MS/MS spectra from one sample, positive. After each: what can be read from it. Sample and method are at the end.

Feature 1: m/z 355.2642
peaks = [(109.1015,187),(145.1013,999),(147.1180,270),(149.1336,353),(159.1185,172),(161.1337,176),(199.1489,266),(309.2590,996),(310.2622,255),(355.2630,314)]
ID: Composition C24H35O2+; not identified further. Likely class: Steroids and steroid derivatives. Possibly formed in the source. (p = 1.00). It comes off at 5.6 min.
Assigned peaks: 355.2630: C24H35O2+ (precursor); 309.2590: C23H33+ loss of CH2O2; 199.1489: C15H19+; 161.1337: C12H17+; 159.1185: C12H15+; 149.1336: C11H17+; 147.1180: C11H15+; 145.1013: C11H13+; 109.1015: C8H13+

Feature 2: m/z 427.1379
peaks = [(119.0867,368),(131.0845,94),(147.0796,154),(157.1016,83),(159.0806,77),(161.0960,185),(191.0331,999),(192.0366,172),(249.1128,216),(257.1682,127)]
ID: Composition C24H24FO4S+; not identified further. (p = 0.99). It comes off at 5.2 min.
Assigned peaks: 191.0331: C11H8FS+; 161.0960: C11H13O+; 159.0806: C11H11O+; 157.1016: C12H13+

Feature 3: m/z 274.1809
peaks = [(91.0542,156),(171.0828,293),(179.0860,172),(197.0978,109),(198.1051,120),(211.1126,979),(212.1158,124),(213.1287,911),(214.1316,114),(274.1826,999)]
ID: Composition C17H24NO2+; not identified further. (p = 0.95). It comes off at 3.1 min.
Assigned peaks: 274.1826: C17H24NO2+ (precursor); 213.1287: C15H17O+ loss of C2H7NO; 211.1126: C15H15O+ loss of C2H9NO; 198.1051: C14H14O+•; 197.0978: C14H13O+ loss of C3H11NO; 179.0860: C14H11+ loss of C3H13NO2; 91.0542: C7H7+

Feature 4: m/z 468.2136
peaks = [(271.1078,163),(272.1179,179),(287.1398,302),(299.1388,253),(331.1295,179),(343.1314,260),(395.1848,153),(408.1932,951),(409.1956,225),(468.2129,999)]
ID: Likely formula C25H29N3O6 ([M+H]+, ion C25H30N3O6+). Likely class: Tetrapyrroles and derivatives. (p = 0.95). It comes off at 4.6 min.
Assigned peaks: 468.2129: C25H30N3O6+ (precursor); 408.1932: C23H26N3O4+ loss of C2H4O2; 395.1848: C22H25N3O4+•; 343.1314: C18H19N2O5+; 331.1295: C17H19N2O5+; 299.1388: C17H19N2O3+; 287.1398: C16H19N2O3+; 272.1179: C15H16N2O3+•; 271.1078: C15H15N2O3+
Ranked candidates for C25H29N3O6 [M+H]+: CCC1=C(C)C(=Cc2[nH]c(C=C3NC(=O)C(C)=C3CCC(=O)O)c(CCC(=O)O)c2C)NC1=O (in silico) (10%); CCC1=C(C)C(=O)NC1=Cc1[nH]c(C=C2NC(=O)C(C)=C2CCC(=O)O)c(CCC(=O)O)c1C (in silico) (3%); other (87%)

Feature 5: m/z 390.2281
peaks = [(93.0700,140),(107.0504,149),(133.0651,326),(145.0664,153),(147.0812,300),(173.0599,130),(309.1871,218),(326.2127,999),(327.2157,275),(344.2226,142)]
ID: Composition C22H32NO5+; not identified further. (p = 1.00). It comes off at 4.9 min.
Assigned peaks: 344.2226: C21H30NO3+ loss of CH2O2; 326.2127: C21H28NO2+ loss of CH2O2 + H2O; 309.1871: C21H25O2+ loss of CH7NO3; 173.0599: C11H9O2+; 147.0812: C10H11O+; 145.0664: C10H9O+; 133.0651: C9H9O+; 107.0504: C7H7O+; 93.0700: C7H9+

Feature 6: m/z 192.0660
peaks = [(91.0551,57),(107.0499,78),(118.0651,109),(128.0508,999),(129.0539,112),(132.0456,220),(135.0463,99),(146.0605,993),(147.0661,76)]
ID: Level 2: (2-oxo-2,3-dihydro-1H-indol-3-yl)acetic acid | C10H9NO3 | [M+H]+ | OC(=O)CC1C(O)=Nc2ccccc21. Belongs to Indoles and derivatives. It comes off at 2.4 min.
Assigned peaks: 146.0605: C9H8NO+ loss of CH2O2; 132.0456: C8H6NO+ from *C1C(O)=Nc2ccccc21; 128.0508: C9H6N+ loss of CH2O2 + H2O; 118.0651: C8H8N+ loss of C2H2O3; 91.0551: C7H7+ benzyl/tropylium

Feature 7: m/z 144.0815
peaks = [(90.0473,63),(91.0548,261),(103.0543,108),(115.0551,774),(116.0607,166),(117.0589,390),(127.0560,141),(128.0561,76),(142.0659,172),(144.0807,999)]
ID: Composition C10H10N+; not identified further. Likely class: Indoles and derivatives. (p = 1.00). It comes off at 1.2 min.
Assigned peaks: 144.0807: C10H10N+ (precursor); 117.0589: C8H7N+•; 115.0551: C9H7+ loss of CH3N; 103.0543: C8H7+ loss of C2H3N; 91.0548: C7H7+ loss of C3H3N

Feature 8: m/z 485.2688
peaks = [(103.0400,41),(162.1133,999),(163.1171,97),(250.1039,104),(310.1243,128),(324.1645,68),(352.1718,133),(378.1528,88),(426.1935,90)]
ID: Unknown. It comes off at 5.3 min.

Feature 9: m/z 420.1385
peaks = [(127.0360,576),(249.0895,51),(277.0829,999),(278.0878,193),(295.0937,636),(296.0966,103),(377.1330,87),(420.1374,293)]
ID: C20H19F2N3O5, [M+H]+: Dolutegravir or an isomer (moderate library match). c1(CNC(=O)c2cn3c(c(O)c2=O)C(=O)N2C(C)CCOC2C3)ccc(F)cc1F. It comes off at 4.6 min.
Assigned peaks: 420.1374: C20H20F2N3O5+ (precursor); 377.1330: C19H19F2N2O4+ loss of HNCO; 295.0937: C19H13F2O+

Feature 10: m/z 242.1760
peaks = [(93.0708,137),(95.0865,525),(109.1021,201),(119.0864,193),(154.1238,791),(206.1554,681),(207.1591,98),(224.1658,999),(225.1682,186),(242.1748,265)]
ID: Likely formula C13H23NO3 ([M+H]+, ion C13H24NO3+). (p = 0.83). It comes off at 2.2 min.
Assigned peaks: 242.1748: C13H24NO3+ (precursor); 224.1658: C13H22NO2+ loss of H2O; 206.1554: C13H20NO+ loss of 2 H2O; 154.1238: C9H16NO+ loss of C4H8O2; 119.0864: C9H11+; 109.1021: C8H13+; 95.0865: C7H11+; 93.0708: C7H9+

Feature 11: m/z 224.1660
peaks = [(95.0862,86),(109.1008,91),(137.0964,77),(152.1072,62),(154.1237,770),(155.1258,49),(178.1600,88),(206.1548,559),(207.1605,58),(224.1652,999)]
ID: Likely formula C13H21NO2 ([M+H]+, ion C13H22NO2+). Likely class: Azaspirodecane derivatives. (p = 0.97). It comes off at 4.4 min.
Assigned peaks: 224.1652: C13H22NO2+ (precursor); 206.1548: C13H20NO+ loss of H2O; 178.1600: C12H20N+ loss of CH2O2; 154.1237: C9H16NO+ loss of C4H6O; 152.1072: C9H14NO+ loss of C4H8O; 137.0964: C9H13O+ loss of C4H9NO; 109.1008: C8H13+; 95.0862: C7H11+

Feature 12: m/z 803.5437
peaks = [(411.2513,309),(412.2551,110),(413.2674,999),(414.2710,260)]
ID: Composition C48H76NaO8+; not identified further. Likely class: Steroids and steroid derivatives. (p = 1.00). It comes off at 5.6 min.
Assigned peaks: 413.2674: C24H38NaO4+; 411.2513: C24H36NaO4+

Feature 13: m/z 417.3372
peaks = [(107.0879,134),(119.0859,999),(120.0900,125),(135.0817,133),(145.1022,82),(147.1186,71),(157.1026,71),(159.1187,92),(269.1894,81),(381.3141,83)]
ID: Composition C27H45O3+; not identified further. (p = 1.00). It comes off at 5.7 min.
Assigned peaks: 159.1187: C12H15+; 157.1026: C12H13+; 147.1186: C11H15+; 145.1022: C11H13+; 135.0817: C9H11O+; 119.0859: C9H11+
Ranked candidates for C27H44O3 [M+H]+: Secalciferol, C=C1CCC(O)CC1=CC=C1CCCC2(C)C1CCC2C(C)CCC(O)C(C)(C)O (35%); Tigogenin, CC1CCC2(OC1)OC1CC3C4CCC5CC(O)CCC5(C)C4CCC3(C)C1C2C (15%); CC1=C(CCC(C)CO)OC2CC3C4CCC5CC(O)CCC5(C)C4CCC3(C)C12 (15%); CC1COC(C2OC3CC4C5CCC6CC(O)CCC6(C)C5CCC4(C)C3C2C)C1 (5%); other (30%)

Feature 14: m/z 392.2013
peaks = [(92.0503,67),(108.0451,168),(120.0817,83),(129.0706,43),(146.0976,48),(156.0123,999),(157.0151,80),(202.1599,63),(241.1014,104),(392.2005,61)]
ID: Likely formula C20H29N3O3S ([M+H]+, ion C20H30N3O3S+). (p = 0.99). It comes off at 3.9 min.
Assigned peaks: 392.2005: C20H30N3O3S+ (precursor); 241.1014: C11H17N2O2S+; 202.1599: C14H20N+; 156.0123: C6H6NO2S+; 146.0976: C10H12N+; 129.0706: C10H9+; 120.0817: C8H10N+; 108.0451: C6H6NO+; 92.0503: C6H6N+
Ranked candidates for C20H29N3O3S [M+H]+: CC(C)CN(CC(O)C(N)Cc1ccccc1)S(=O)(=O)c1ccc(N)cc1 (56%); other (44%)

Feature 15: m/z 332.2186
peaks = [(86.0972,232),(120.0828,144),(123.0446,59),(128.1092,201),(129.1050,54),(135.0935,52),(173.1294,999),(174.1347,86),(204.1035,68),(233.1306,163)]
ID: Likely formula C15H29N3O5 ([M+H]+, ion C15H30N3O5+). Likely class: Carboxylic acids and derivatives. (p = 0.94). It comes off at 2.9 min.
Assigned peaks: 233.1306: C13H17N2O2+ loss of C2H13NO3; 204.1035: C12H14NO2+; 173.1294: C8H17N2O2+; 123.0446: C7H7O2+; 86.0972: C5H12N+

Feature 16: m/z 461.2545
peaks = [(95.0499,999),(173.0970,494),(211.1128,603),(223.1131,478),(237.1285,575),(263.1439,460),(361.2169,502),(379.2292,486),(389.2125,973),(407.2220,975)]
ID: Likely formula C26H36O7 ([M+H]+, ion C26H37O7+). (p = 0.91). It comes off at 4.7 min.
Assigned peaks: 407.2220: C26H31O4+ loss of 3 H2O; 389.2125: C26H29O3+ loss of H8O4; 379.2292: C25H31O3+ loss of CH6O4; 361.2169: C25H29O2+; 237.1285: C17H17O+; 223.1131: C16H15O+; 211.1128: C15H15O+; 173.0970: C12H13O+; 95.0499: C6H7O+
Ranked candidates for C26H36O7 [M+H]+: Tridesacetoxykhivorin, CC1(C)C(O)CC(O)C2(C)C1CC(O)C1(C)C2CCC2(C)C(c3ccoc3)OC(=O)C3OC321 (15%); CC1(C)C(O)CC(O)C2(C)C1CC(=O)C1(C)C2CCC2(C)C(c3ccoc3)OC(=O)CC21O (5%); other (80%)

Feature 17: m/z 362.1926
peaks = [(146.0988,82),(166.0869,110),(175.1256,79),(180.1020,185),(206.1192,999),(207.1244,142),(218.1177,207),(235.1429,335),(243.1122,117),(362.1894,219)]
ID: Not annotated. It comes off at 3.5 min.

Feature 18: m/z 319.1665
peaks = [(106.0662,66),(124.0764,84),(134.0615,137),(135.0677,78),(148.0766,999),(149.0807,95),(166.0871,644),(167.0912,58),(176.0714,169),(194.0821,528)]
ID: Likely formula C17H22N2O4 ([M+H]+, ion C17H23N2O4+). (p = 0.88). It comes off at 3.8 min.
Assigned peaks: 194.0821: C10H12NO3+; 176.0714: C10H10NO2+; 166.0871: C9H12NO2+; 148.0766: C9H10NO+; 134.0615: C8H8NO+; 124.0764: C7H10NO+; 106.0662: C7H8N+

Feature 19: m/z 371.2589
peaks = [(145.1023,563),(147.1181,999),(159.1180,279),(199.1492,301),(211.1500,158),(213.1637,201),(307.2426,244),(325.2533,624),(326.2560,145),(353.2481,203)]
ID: Composition C24H35O3+; not identified further. Likely class: Steroids and steroid derivatives. (p = 1.00). It comes off at 5.6 min.
Assigned peaks: 353.2481: C24H33O2+ loss of H2O; 325.2533: C23H33O+ loss of CH2O2; 307.2426: C23H31+ loss of CH2O2 + H2O; 213.1637: C16H21+; 211.1500: C16H19+; 199.1492: C15H19+; 159.1180: C12H15+; 147.1181: C11H15+; 145.1023: C11H13+

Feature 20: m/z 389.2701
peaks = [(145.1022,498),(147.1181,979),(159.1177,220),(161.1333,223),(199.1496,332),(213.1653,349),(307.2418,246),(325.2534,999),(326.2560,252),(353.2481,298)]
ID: Composition C24H37O4+; not identified further. Likely class: Steroids and steroid derivatives. (p = 1.00). It comes off at 5.6 min.
Assigned peaks: 353.2481: C24H33O2+ loss of 2 H2O; 325.2534: C23H33O+ loss of CH2O2 + H2O; 307.2418: C23H31+ loss of CH6O4; 213.1653: C16H21+; 199.1496: C15H19+; 161.1333: C12H17+; 159.1177: C12H15+; 147.1181: C11H15+; 145.1022: C11H13+

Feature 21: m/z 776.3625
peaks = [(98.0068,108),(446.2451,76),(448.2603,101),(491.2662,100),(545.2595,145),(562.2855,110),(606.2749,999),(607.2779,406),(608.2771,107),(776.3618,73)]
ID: [M+H]+ of C40H53N7O5S2: Cobicistat, CC(C)c1nc(CN(C)C(=O)NC(CCN2CCOCC2)C(=O)NC(CCC(Cc2ccccc2)NC(=O)OCc2cncs2)Cc2ccccc2)cs1. Likely class: Carboxylic acids and derivatives. (p = 0.93). It comes off at 5.2 min.
Assigned peaks: 776.3618: C40H54N7O5S2+ (precursor); 98.0068: C4H4NS+ from *Cc1cncs1
Ranked candidates for C40H53N7O5S2 [M+H]+: Cobicistat, CC(C)c1nc(CN(C)C(=O)NC(CCN2CCOCC2)C(=O)NC(CCC(Cc2ccccc2)NC(=O)OCc2cncs2)Cc2ccccc2)cs1 (93%); other (7%)

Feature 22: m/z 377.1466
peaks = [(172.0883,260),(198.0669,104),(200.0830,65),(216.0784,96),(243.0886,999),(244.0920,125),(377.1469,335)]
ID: Formula C17H20N4O6, ion [M+H]+. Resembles Riboflavin (c1(C)cc2nc3c(=O)[nH]c(=O)nc-3n(CC(O)C(O)C(O)CO)c2cc1C) but not peak for peak; possibly an isomer. Class: Pteridines and derivatives. It comes off at 2.8 min.
Assigned peaks: 377.1469: C17H21N4O6+ (precursor); 200.0830: C11H10N3O+; 198.0669: C11H8N3O+; 172.0883: C10H10N3+

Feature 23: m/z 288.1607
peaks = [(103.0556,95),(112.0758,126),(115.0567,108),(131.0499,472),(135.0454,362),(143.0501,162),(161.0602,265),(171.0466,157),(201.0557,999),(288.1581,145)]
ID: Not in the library, but it fragments like Piperine (O=C(C=CC=Cc1ccc2c(c1)OCO2)N1CCCCC1) offset by +2.0157 = +H2. Ion C17H22NO3+, neutral C17H21NO3. Likely change: two more hydrogens (a reduced form). The scaffold is a hypothesis. It comes off at 5.4 min.
Assigned peaks: 288.1581: C17H22NO3+ (precursor); 201.0557: C12H9O3+ loss of C5H13N; 161.0602: C10H9O2+; 143.0501: C10H7O+; 135.0454: C8H7O2+; 131.0499: C9H7O+; 112.0758: C6H10NO+; 103.0556: C8H7+

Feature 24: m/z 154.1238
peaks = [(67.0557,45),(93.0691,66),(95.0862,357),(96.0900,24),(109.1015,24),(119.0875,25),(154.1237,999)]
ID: Best ion formula, uncertain: C9H16NO+. Possibly formed in the source. (p = 0.66). It comes off at 3.6 min.
Assigned peaks: 154.1237: C9H16NO+ (precursor); 109.1015: C8H13+ loss of CH3NO; 95.0862: C7H11+ loss of C2H5NO

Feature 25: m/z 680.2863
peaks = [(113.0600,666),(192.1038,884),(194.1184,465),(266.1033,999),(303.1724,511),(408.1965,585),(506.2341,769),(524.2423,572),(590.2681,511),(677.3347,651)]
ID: No confident match or formula. It comes off at 4.6 min.

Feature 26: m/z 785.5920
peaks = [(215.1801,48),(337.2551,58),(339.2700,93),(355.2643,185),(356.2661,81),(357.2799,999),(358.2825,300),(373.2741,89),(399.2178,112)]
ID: Composition C48H81O8+; not identified further. Likely class: Steroids and steroid derivatives. (p = 1.00). It comes off at 5.9 min.
Assigned peaks: 399.2178: C24H31O5+; 373.2741: C24H37O3+; 357.2799: C24H37O2+; 355.2643: C24H35O2+; 339.2700: C24H35O+; 337.2551: C24H33O+; 215.1801: C16H23+
Ranked candidates for C24H40O4 [2M+H]+: Deoxycholic acid, CC(CCC(=O)O)C1CCC2C3CCC4CC(O)CCC4(C)C3CC(O)C12C (30%); ChenoDeoxyCholic acid, CC(CCC(=O)O)C1CCC2C3C(O)CC4CC(O)CCC4(C)C3CCC12C (13%); Hyodeoxycholic acid, CC(CCC(=O)O)C1CCC2C3CC(O)C4CC(O)CCC4(C)C3CCC12C (5%); CC(CCC(=O)O)C1CCC2C3CCC4CC(O)CCC4(C)C3C(O)CC12C (4%); 1beta,3alpha-Dihydroxy-5beta-cholan-24-oic Acid, CC(CCC(=O)O)C1CCC2C3CCC4CC(O)CC(O)C4(C)C3CCC12C (3%); other (45%)

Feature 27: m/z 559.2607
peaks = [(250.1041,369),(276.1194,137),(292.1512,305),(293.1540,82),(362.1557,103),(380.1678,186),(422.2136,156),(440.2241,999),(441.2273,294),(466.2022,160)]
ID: Likely formula C33H35FN2O5 ([M+H]+, ion C33H36FN2O5+). Likely class: Pyrroles. (p = 1.00). It comes off at 5.7 min.
Assigned peaks: 292.1512: C20H19FN+; 276.1194: C19H15FN+; 250.1041: C17H13FN+

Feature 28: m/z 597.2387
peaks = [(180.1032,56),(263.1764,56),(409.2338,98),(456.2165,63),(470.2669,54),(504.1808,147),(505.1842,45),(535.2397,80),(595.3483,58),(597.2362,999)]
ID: Likely formula C33H35FN2O6 ([M+Na]+, ion C33H35FN2NaO6+). Likely class: Pyrroles. Another ion of the same compound would help confirm this. (p = 0.93). It comes off at 5.0 min.
Assigned peaks: 597.2362: C33H35FN2NaO6+ (precursor); 535.2397: C32H33FN2NaO3+ loss of CH2O3; 470.2669: C32H35FO2+•

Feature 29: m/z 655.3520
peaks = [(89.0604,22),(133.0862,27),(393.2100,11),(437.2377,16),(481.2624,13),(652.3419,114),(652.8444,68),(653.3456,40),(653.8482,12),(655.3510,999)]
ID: Unknown. It comes off at 3.9 min.

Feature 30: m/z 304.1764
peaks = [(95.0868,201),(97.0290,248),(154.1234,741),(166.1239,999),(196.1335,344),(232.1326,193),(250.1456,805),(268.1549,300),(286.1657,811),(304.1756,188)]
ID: Likely formula C14H25NO6 ([M+H]+, ion C14H26NO6+). (p = 0.98). It comes off at 1.2 min.
Assigned peaks: 304.1756: C14H26NO6+ (precursor); 286.1657: C14H24NO5+ loss of H2O; 268.1549: C14H22NO4+ loss of 2 H2O; 250.1456: C14H20NO3+ loss of 3 H2O; 196.1335: C11H18NO2+; 166.1239: C10H16NO+; 154.1234: C9H16NO+; 97.0290: C5H5O2+; 95.0868: C7H11+
Ranked candidates for C14H25NO6 [M+H]+: O=C(O)CC1(CNCC2(O)OCC(O)C2O)CCCCC1 (in silico) (14%); CC(C)CC1CC(=O)N(CC2(O)OCC(O)C(O)C2O)C1 (3%); other (83%)

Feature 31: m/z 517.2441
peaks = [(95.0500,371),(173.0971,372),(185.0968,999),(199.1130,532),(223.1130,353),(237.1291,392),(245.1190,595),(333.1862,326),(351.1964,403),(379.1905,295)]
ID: Likely formula C28H36O9 ([M+H]+, ion C28H37O9+). (p = 0.94). It comes off at 4.8 min.
Assigned peaks: 379.1905: C24H27O4+; 351.1964: C23H27O3+; 333.1862: C23H25O2+; 245.1190: C15H17O3+; 237.1291: C17H17O+; 223.1130: C16H15O+; 199.1130: C14H15O+; 185.0968: C13H13O+; 173.0971: C12H13O+; 95.0500: C6H7O+

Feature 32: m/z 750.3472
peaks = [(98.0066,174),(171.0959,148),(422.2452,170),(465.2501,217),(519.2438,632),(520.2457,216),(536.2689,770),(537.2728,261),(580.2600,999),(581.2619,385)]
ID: Composition C38H52N7O5S2+; not identified further. Likely class: Carboxylic acids and derivatives. (p = 0.98). It comes off at 5.1 min.
Assigned peaks: 171.0959: C8H15N2S+; 98.0066: C4H4NS+

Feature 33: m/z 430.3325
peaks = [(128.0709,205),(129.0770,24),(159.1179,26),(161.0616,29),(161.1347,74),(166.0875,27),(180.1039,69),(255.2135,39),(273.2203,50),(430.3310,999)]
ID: Composition C27H44NO3+; not identified further. (p = 0.93). It comes off at 4.2 min.
Assigned peaks: 430.3310: C27H44NO3+ (precursor); 255.2135: C19H27+; 180.1039: C10H14NO2+; 166.0875: C9H12NO2+; 161.0616: C10H9O2+; 159.1179: C12H15+; 128.0709: C6H10NO2+

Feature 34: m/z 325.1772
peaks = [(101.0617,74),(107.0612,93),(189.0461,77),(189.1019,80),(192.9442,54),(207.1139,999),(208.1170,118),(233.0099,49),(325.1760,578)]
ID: Not annotated. It comes off at 1.8 min.

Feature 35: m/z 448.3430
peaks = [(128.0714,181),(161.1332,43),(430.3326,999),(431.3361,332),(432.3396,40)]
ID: Composition C27H46NO4+; not identified further. Likely class: Steroids and steroid derivatives. (p = 1.00). It comes off at 4.2 min.
Assigned peaks: 430.3326: C27H44NO3+ loss of H2O; 161.1332: C12H17+; 128.0714: C6H10NO2+

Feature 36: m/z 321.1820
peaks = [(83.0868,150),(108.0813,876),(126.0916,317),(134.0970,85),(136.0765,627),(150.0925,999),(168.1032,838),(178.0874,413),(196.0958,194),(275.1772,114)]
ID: Likely formula C17H24N2O4 ([M+H]+, ion C17H25N2O4+). (p = 0.91). It comes off at 3.9 min.
Assigned peaks: 275.1772: C16H23N2O2+ loss of CH2O2; 178.0874: C10H12NO2+; 168.1032: C9H14NO2+; 150.0925: C9H12NO+; 136.0765: C8H10NO+; 134.0970: C9H12N+; 126.0916: C7H12NO+; 108.0813: C7H10N+; 83.0868: C6H11+

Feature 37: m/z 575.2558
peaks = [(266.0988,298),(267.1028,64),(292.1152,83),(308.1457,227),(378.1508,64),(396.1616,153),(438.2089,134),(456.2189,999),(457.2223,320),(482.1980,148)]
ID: Likely formula C33H35FN2O6 ([M+H]+, ion C33H36FN2O6+). Likely class: Pyrroles. (p = 1.00). It comes off at 5.0 min.

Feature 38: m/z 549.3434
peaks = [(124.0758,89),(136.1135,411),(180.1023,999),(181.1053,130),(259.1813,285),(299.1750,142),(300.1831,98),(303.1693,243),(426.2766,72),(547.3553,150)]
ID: Unknown. It comes off at 5.8 min.

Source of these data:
Organism: Homo sapiens
Acquired on: maXis
Preparation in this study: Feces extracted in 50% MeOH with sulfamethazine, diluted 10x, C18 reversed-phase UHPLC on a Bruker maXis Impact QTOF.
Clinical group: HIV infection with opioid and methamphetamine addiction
Material: feces
Method: C18 RP-UHPLC, Bruker maXis Impact
Extract: 50% methanol
Treatment: no buffer
Project: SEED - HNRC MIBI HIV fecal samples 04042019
